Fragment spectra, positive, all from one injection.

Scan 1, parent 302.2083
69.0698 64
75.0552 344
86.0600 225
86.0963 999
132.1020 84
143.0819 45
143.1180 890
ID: Likely formula C14H27N3O4 ([M+H]+, ion C14H28N3O4+). Retention 3.9 min.
Assigned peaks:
  69.0698: C5H9+
  75.0552: C2H7N2O+
  86.0600: C4H8NO+
  86.0963: C5H12N+
  132.1020: C6H14NO2+ (loss of C8H14N2O2)
  143.0819: C6H11N2O2+ (loss of C8H17NO2)
  143.1180: C7H15N2O+ (loss of C7H13NO3)
Candidates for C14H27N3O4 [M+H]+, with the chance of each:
  0.17 Gly-Ile-Ile, CCC(C)C(NC(=O)C(NC(=O)CN)C(C)CC)C(=O)O
  0.05 Gly-Leu-Ile, CCC(C)C(NC(=O)C(CC(C)C)NC(=O)CN)C(=O)O
  0.04 Gly-Ile-Leu, CCC(C)C(NC(=O)CN)C(=O)NC(CC(C)C)C(=O)O
  0.74 not listed

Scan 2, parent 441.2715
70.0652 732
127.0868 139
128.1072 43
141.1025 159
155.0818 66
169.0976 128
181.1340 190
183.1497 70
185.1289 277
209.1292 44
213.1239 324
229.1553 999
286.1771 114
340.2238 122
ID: Likely formula C21H36N4O6 ([M+H]+, ion C21H37N4O6+). Retention 3.9 min.
Assigned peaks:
  70.0652: C4H8N+
  127.0868: C6H11N2O+
  128.1072: C7H14NO+
  141.1025: C7H13N2O+
  155.0818: C7H11N2O2+
  169.0976: C8H13N2O2+
  181.1340: C10H17N2O+
  183.1497: C10H19N2O+
  185.1289: C9H17N2O2+
  209.1292: C11H17N2O2+
  213.1239: C10H17N2O3+
  229.1553: C11H21N2O3+
  286.1771: C13H24N3O4+ (loss of C8H13NO2)
  340.2238: C17H30N3O4+ (loss of C4H7NO2)

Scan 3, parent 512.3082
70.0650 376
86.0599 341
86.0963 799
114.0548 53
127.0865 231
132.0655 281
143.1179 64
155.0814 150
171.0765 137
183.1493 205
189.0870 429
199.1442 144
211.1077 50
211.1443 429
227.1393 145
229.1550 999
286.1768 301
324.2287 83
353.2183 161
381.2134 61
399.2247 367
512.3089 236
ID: Likely formula C24H41N5O7 ([M+H]+, ion C24H42N5O7+). Class: Polypeptides. Retention 3.9 min.
Assigned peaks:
  70.0650: C4H8N+
  86.0599: C4H8NO+
  86.0963: C5H12N+
  114.0548: C5H8NO2+
  127.0865: C6H11N2O+
  132.0655: C5H10NO3+
  143.1179: C7H15N2O+
  155.0814: C7H11N2O2+
  171.0765: C7H11N2O3+
  183.1493: C10H19N2O+
  189.0870: C7H13N2O4+
  199.1442: C10H19N2O2+
  211.1077: C10H15N2O3+
  211.1443: C11H19N2O2+
  227.1393: C11H19N2O3+
  229.1550: C11H21N2O3+
  286.1768: C13H24N3O4+
  324.2287: C17H30N3O3+ (loss of C7H12N2O4)
  353.2183: C17H29N4O4+ (loss of C7H13NO3)
  381.2134: C18H29N4O5+ (loss of C6H13NO2)
  399.2247: C18H31N4O6+ (loss of C6H11NO)
  512.3089: precursor

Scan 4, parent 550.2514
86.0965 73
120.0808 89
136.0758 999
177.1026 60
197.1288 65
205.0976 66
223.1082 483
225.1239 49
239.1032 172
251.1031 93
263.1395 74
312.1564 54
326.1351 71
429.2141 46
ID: Likely formula C25H35N5O9 ([M+H]+, ion C25H36N5O9+). Retention 3.9 min.
Assigned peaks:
  86.0965: C5H12N+
  120.0808: C8H10N+
  136.0758: C8H10NO+
  177.1026: C10H13N2O+
  197.1288: C10H17N2O2+
  205.0976: C11H13N2O2+
  223.1082: C11H15N2O3+
  225.1239: C11H17N2O3+
  239.1032: C11H15N2O4+
  251.1031: C12H15N2O4+
  263.1395: C14H19N2O3+
  312.1564: C14H22N3O5+
  326.1351: C14H20N3O6+
  429.2141: C22H29N4O5+ (loss of C3H7NO4)
Candidates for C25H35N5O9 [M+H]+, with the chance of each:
  0.12 CC(C)CC(NC(=O)C1CCC(=O)N1)C(=O)NC(CO)C(=O)NC(Cc1ccc(O)cc1)C(=O)NCC(=O)O (in silico)
  0.04 CCC(C)C(NC(=O)C1CCC(=O)N1)C(=O)NC(CO)C(=O)NC(Cc1ccc(O)cc1)C(=O)NCC(=O)O (in silico)
  0.84 not listed

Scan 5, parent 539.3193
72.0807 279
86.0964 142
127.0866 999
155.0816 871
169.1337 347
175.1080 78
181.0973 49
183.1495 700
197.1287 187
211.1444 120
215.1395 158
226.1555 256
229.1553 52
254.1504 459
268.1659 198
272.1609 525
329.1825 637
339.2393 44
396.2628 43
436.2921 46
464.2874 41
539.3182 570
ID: Likely formula C25H42N6O7 ([M+H]+, ion C25H43N6O7+). Class: Polypeptides. Retention 3.9 min.
Assigned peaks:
  72.0807: C4H10N+
  86.0964: C5H12N+
  127.0866: C6H11N2O+
  155.0816: C7H11N2O2+
  169.1337: C9H17N2O+
  175.1080: C7H15N2O3+
  181.0973: C9H13N2O2+
  183.1495: C10H19N2O+
  197.1287: C10H17N2O2+
  211.1444: C11H19N2O2+
  215.1395: C10H19N2O3+
  226.1555: C11H20N3O2+
  229.1553: C11H21N2O3+
  254.1504: C12H20N3O3+
  268.1659: C13H22N3O3+
  272.1609: C12H22N3O4+
  329.1825: C14H25N4O5+
  339.2393: C17H31N4O3+
  436.2921: C22H38N5O4+ (loss of C3H5NO3)
  464.2874: C23H38N5O5+ (loss of C2H5NO2)
  539.3182: precursor

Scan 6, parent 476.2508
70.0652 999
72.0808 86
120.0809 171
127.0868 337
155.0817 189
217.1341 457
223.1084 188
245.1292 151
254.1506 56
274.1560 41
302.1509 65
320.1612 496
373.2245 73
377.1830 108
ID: Likely formula C23H33N5O6 ([M+H]+, ion C23H34N5O6+). Retention 3.9 min.
Assigned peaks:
  70.0652: C4H8N+
  72.0808: C4H10N+
  120.0809: C8H10N+
  127.0868: C6H11N2O+
  155.0817: C7H11N2O2+
  217.1341: C13H17N2O+
  223.1084: C11H15N2O3+
  245.1292: C14H17N2O2+
  254.1506: C12H20N3O3+
  274.1560: C15H20N3O2+
  302.1509: C16H20N3O3+ (loss of C7H14N2O3)
  320.1612: C16H22N3O4+ (loss of C7H12N2O2)
  373.2245: C20H29N4O3+ (loss of C3H5NO3)
  377.1830: C18H25N4O5+ (loss of C5H9NO)
Candidates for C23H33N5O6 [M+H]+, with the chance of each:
  0.18 CC(C)C(NC(=O)CN)C(=O)N1CCCC1C(=O)NCC(=O)NC(Cc1ccccc1)C(=O)O (in silico)
  0.82 not listed

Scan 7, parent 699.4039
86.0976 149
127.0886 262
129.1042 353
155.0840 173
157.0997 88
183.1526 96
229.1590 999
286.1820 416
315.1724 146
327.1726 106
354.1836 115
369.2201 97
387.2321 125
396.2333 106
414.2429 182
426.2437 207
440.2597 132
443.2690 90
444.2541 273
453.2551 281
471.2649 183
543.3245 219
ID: Unknown. Retention 3.9 min.

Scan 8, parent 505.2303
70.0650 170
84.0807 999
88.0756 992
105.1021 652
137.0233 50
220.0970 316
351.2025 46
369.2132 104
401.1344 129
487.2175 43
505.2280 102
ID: Likely formula C24H32N4O8 ([M+H]+, ion C24H33N4O8+). Retention 3.9 min.
Assigned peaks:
  70.0650: C4H8N+
  84.0807: C5H10N+
  88.0756: C4H10NO+
  105.1021: C4H13N2O+
  137.0233: C7H5O3+
  220.0970: C12H14NO3+
  369.2132: C17H29N4O5+ (loss of C7H4O3)
  401.1344: C20H21N2O7+ (loss of C4H12N2O)
  487.2175: C24H31N4O7+ (loss of H2O)
  505.2280: precursor

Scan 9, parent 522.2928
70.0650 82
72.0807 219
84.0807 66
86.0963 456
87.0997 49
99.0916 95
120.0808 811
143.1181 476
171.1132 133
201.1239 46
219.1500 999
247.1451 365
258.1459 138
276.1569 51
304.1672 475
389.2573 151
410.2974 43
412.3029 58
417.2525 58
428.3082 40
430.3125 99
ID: Likely formula C25H39N5O7 ([M+H]+, ion C25H40N5O7+). Retention 3.9 min.
Assigned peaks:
  70.0650: C4H8N+
  72.0807: C4H10N+
  84.0807: C5H10N+
  86.0963: C5H12N+
  99.0916: C5H11N2+
  120.0808: C8H10N+
  143.1181: C7H15N2O+
  171.1132: C8H15N2O2+
  201.1239: C9H17N2O3+
  219.1500: C13H19N2O+
  247.1451: C14H19N2O2+
  304.1672: C18H24O4+•

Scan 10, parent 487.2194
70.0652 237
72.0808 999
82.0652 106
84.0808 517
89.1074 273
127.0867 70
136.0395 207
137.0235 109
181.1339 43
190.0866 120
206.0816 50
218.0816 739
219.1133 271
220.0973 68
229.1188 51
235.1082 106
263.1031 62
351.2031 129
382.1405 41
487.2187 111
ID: Likely formula C24H30N4O7 ([M+H]+, ion C24H31N4O7+). Class: Benzene and substituted derivatives. Retention 4.0 min.
Assigned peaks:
  70.0652: C4H8N+
  72.0808: C4H10N+
  82.0652: C5H8N+
  84.0808: C5H10N+
  89.1074: C4H13N2+
  127.0867: C6H11N2O+
  136.0395: C7H6NO2+
  137.0235: C7H5O3+
  181.1339: C10H17N2O+
  190.0866: C11H12NO2+
  206.0816: C11H12NO3+
  218.0816: C12H12NO3+
  219.1133: C12H15N2O2+
  220.0973: C12H14NO3+
  229.1188: C10H17N2O4+
  235.1082: C12H15N2O3+
  263.1031: C13H15N2O4+
  351.2031: C17H27N4O4+ (loss of C7H4O3)
  382.1405: C20H20N3O5+ (loss of C4H11NO2)
  487.2187: precursor

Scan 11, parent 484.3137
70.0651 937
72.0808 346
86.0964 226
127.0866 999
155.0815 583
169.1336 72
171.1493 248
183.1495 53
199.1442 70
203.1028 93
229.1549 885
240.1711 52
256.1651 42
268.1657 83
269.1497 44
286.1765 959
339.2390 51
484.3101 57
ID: Likely formula C23H41N5O6 ([M+H]+, ion C23H42N5O6+). Retention 4.0 min.
Assigned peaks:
  70.0651: C4H8N+
  72.0808: C4H10N+
  86.0964: C5H12N+
  127.0866: C6H11N2O+
  155.0815: C7H11N2O2+
  169.1336: C9H17N2O+
  171.1493: C9H19N2O+
  183.1495: C10H19N2O+
  199.1442: C10H19N2O2+
  203.1028: C8H15N2O4+
  229.1549: C11H21N2O3+
  240.1711: C12H22N3O2+
  256.1651: C12H22N3O3+
  268.1657: C13H22N3O3+
  269.1497: C13H21N2O4+
  286.1765: C13H24N3O4+ (loss of C10H18N2O2)
  339.2390: C17H31N4O3+ (loss of C6H11NO3)
  484.3101: precursor

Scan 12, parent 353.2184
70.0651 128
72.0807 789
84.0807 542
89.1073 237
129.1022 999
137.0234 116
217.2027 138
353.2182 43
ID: Likely formula C17H28N4O4 ([M+H]+, ion C17H29N4O4+). Retention 4.0 min.
Assigned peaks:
  70.0651: C4H8N+
  72.0807: C4H10N+
  84.0807: C5H10N+
  89.1073: C4H13N2+
  129.1022: C6H13N2O+
  137.0234: C7H5O3+
  217.2027: C10H25N4O+ (loss of C7H4O3)
  353.2182: precursor
Candidates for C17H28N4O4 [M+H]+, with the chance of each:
  0.13 NCCCCNC(=O)C(N)CCCCNC(=O)c1cccc(O)c1O (in silico)
  0.87 not listed

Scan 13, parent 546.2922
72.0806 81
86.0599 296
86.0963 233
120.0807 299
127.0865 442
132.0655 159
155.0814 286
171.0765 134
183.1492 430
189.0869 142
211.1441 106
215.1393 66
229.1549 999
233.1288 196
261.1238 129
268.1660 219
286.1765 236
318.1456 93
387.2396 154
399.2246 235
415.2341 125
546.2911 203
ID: Likely formula C27H39N5O7 ([M+H]+, ion C27H40N5O7+). Retention 4.0 min.
Assigned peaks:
  72.0806: C4H10N+
  86.0599: C4H8NO+
  86.0963: C5H12N+
  120.0807: C8H10N+
  127.0865: C6H11N2O+
  132.0655: C5H10NO3+
  155.0814: C7H11N2O2+
  171.0765: C7H11N2O3+
  183.1492: C10H19N2O+
  189.0869: C7H13N2O4+
  211.1441: C11H19N2O2+
  215.1393: C10H19N2O3+
  229.1549: C11H21N2O3+
  233.1288: C13H17N2O2+
  261.1238: C14H17N2O3+
  268.1660: C13H22N3O3+
  286.1765: C13H24N3O4+
  318.1456: C16H20N3O4+
  387.2396: C21H31N4O3+ (loss of C6H9NO4)
  399.2246: C18H31N4O6+ (loss of C9H9NO)
  415.2341: C22H31N4O4+ (loss of C5H9NO3)
  546.2911: precursor

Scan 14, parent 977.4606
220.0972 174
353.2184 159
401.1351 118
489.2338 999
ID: Unknown. Retention 4.0 min.

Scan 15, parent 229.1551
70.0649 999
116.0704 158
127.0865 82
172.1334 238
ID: The ion is C11H21N2O3+. Class: Carboxylic acids and derivatives. May be an in-source fragment. Retention 4.0 min.
Assigned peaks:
  70.0649: C4H8N+ (loss of C7H13NO3)
  116.0704: C5H10NO2+ (loss of C6H11NO)
  127.0865: C6H11N2O+ (loss of C5H10O2)
  172.1334: C9H18NO2+ (loss of C2H3NO)

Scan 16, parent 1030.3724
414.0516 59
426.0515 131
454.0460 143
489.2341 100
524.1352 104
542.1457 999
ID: No annotation. Retention 4.0 min.

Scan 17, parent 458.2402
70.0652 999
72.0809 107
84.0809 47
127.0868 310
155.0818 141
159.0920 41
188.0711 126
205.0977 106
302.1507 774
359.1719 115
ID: Likely formula C23H31N5O5 ([M+H]+, ion C23H32N5O5+). Retention 4.0 min.
Assigned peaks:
  70.0652: C4H8N+
  72.0809: C4H10N+
  84.0809: C5H10N+
  127.0868: C6H11N2O+
  155.0818: C7H11N2O2+
  159.0920: C10H11N2+
  188.0711: C11H10NO2+
  205.0977: C11H13N2O2+
  302.1507: C16H20N3O3+ (loss of C7H12N2O2)
  359.1719: C18H23N4O4+ (loss of C5H9NO)
Candidates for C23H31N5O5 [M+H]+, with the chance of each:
  0.20 CC(C)C(N)C(=O)NCC(=O)N1CCCC1C(=O)NC(Cc1c[nH]c2ccccc12)C(=O)O (in silico)
  0.80 not listed

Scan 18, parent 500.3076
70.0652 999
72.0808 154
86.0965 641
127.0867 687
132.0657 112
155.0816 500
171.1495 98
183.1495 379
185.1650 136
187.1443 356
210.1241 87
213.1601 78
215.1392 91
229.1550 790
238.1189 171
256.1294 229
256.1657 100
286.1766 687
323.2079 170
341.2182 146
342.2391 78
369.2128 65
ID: Likely formula C23H41N5O7 ([M+H]+, ion C23H42N5O7+). Retention 4.0 min.
Assigned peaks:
  70.0652: C4H8N+
  72.0808: C4H10N+
  86.0965: C5H12N+
  127.0867: C6H11N2O+
  132.0657: C5H10NO3+
  155.0816: C7H11N2O2+
  171.1495: C9H19N2O+
  183.1495: C10H19N2O+
  185.1650: C10H21N2O+
  187.1443: C9H19N2O2+
  210.1241: C10H16N3O2+
  213.1601: C11H21N2O2+
  215.1392: C10H19N2O3+
  229.1550: C11H21N2O3+
  238.1189: C11H16N3O3+
  256.1294: C11H18N3O4+
  256.1657: C12H22N3O3+
  286.1766: C13H24N3O4+
  323.2079: C16H27N4O3+ (loss of C7H15NO4)
  341.2182: C16H29N4O4+ (loss of C7H13NO3)
  342.2391: C17H32N3O4+ (loss of C6H10N2O3)
  369.2128: C17H29N4O5+ (loss of C6H13NO2)

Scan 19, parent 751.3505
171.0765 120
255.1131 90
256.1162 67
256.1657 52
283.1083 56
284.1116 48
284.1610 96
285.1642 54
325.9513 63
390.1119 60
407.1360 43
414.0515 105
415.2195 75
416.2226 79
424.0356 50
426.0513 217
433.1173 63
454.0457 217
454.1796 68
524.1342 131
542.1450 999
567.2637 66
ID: Unassigned. Retention 4.0 min.

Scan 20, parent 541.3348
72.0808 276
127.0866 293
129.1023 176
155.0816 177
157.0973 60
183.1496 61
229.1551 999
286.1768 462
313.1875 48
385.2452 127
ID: Likely formula C25H44N6O7 ([M+H]+, ion C25H45N6O7+). Retention 4.0 min.
Assigned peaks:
  72.0808: C4H10N+
  127.0866: C6H11N2O+
  129.1023: C6H13N2O+
  155.0816: C7H11N2O2+
  157.0973: C7H13N2O2+
  183.1496: C10H19N2O+
  229.1551: C11H21N2O3+
  286.1768: C13H24N3O4+
  313.1875: C14H25N4O4+
  385.2452: C18H33N4O5+ (loss of C7H12N2O2)

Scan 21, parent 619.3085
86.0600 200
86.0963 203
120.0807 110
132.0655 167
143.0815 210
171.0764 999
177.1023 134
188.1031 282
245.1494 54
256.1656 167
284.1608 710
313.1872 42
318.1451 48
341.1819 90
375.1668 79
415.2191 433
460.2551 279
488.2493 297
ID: Likely formula C29H42N6O9 ([M+H]+, ion C29H43N6O9+). Retention 4.1 min.
Assigned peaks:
  86.0600: C4H8NO+
  86.0963: C5H12N+
  120.0807: C8H10N+
  132.0655: C5H10NO3+
  143.0815: C6H11N2O2+
  171.0764: C7H11N2O3+
  177.1023: C10H13N2O+
  188.1031: C7H14N3O3+
  245.1494: C11H21N2O4+
  256.1656: C12H22N3O3+
  284.1608: C13H22N3O4+
  313.1872: C14H25N4O4+
  318.1451: C16H20N3O4+
  375.1668: C18H23N4O5+
  415.2191: C18H31N4O7+
  488.2493: C24H34N5O6+ (loss of C5H9NO3)
Candidates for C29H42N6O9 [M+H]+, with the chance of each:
  0.12 CC(C)CC(NC(=O)CNC(=O)C1CC(O)CN1C(=O)C(Cc1ccccc1)NC(=O)CN)C(=O)N1CC(O)CC1C(=O)O (in silico)
  0.03 CCC(C)C(NC(=O)CNC(=O)C1CC(O)CN1C(=O)C(Cc1ccccc1)NC(=O)CN)C(=O)N1CC(O)CC1C(=O)O (in silico)
  0.85 not listed

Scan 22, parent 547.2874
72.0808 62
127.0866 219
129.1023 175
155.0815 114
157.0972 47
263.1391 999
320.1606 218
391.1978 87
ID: Likely formula C26H38N6O7 ([M+H]+, ion C26H39N6O7+). Class: Polypeptides. Retention 4.1 min.
Assigned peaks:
  72.0808: C4H10N+
  127.0866: C6H11N2O+
  129.1023: C6H13N2O+
  155.0815: C7H11N2O2+
  157.0972: C7H13N2O2+
  263.1391: C14H19N2O3+
  320.1606: C16H22N3O4+
  391.1978: C19H27N4O5+ (loss of C7H12N2O2)

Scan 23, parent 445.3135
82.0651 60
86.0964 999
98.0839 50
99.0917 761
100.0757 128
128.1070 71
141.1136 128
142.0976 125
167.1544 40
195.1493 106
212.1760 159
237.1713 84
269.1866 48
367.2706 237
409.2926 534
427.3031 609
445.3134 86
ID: Likely formula C20H40N6O5 ([M+H]+, ion C20H41N6O5+). Retention 4.1 min.
Assigned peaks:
  82.0651: C5H8N+
  86.0964: C5H12N+
  99.0917: C5H11N2+
  100.0757: C5H10NO+
  128.1070: C7H14NO+
  141.1136: C6H13N4+
  142.0976: C6H12N3O+
  167.1544: C10H19N2+
  195.1493: C11H19N2O+
  212.1760: C11H22N3O+
  237.1713: C12H21N4O+
  269.1866: C14H25N2O3+ (loss of C6H16N4O2)
  367.2706: C19H35N4O3+ (loss of CH6N2O2)
  409.2926: C20H37N6O3+ (loss of 2 H2O)
  427.3031: C20H39N6O4+ (loss of H2O)
  445.3134: precursor

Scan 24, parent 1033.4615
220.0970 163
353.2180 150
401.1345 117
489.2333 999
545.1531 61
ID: No annotation. Retention 4.1 min.

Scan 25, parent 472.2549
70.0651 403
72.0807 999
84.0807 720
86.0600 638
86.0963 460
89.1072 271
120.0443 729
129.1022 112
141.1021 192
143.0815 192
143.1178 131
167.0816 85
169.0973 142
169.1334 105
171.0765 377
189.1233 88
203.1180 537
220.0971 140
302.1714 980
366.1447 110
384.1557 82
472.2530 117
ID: Likely formula C24H33N5O5 ([M+H]+, ion C24H34N5O5+). Retention 4.1 min.
Assigned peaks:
  70.0651: C4H8N+
  72.0807: C4H10N+
  84.0807: C5H10N+
  86.0600: C4H8NO+
  86.0963: C5H12N+
  89.1072: C4H13N2+
  120.0443: C7H6NO+
  129.1022: C6H13N2O+
  141.1021: C7H13N2O+
  143.0815: C6H11N2O2+
  143.1178: C7H15N2O+
  167.0816: C8H11N2O2+
  169.0973: C8H13N2O2+
  169.1334: C9H17N2O+
  171.0765: C7H11N2O3+
  189.1233: C8H17N2O3+
  203.1180: C12H15N2O+
  220.0971: C12H14NO3+
  302.1714: C13H24N3O5+ (loss of C11H10N2)
  384.1557: C20H22N3O5+ (loss of C4H12N2)
  472.2530: precursor

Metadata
Species: Burkholderia
MS platform: Orbitrap ID-X
Study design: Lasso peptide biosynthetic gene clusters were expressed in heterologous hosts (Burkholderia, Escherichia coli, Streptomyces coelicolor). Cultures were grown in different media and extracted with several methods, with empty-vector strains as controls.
Extract: butanol
Method: Orbitrap ID-X LC-MS/MS
Medium: 2S4G
Study: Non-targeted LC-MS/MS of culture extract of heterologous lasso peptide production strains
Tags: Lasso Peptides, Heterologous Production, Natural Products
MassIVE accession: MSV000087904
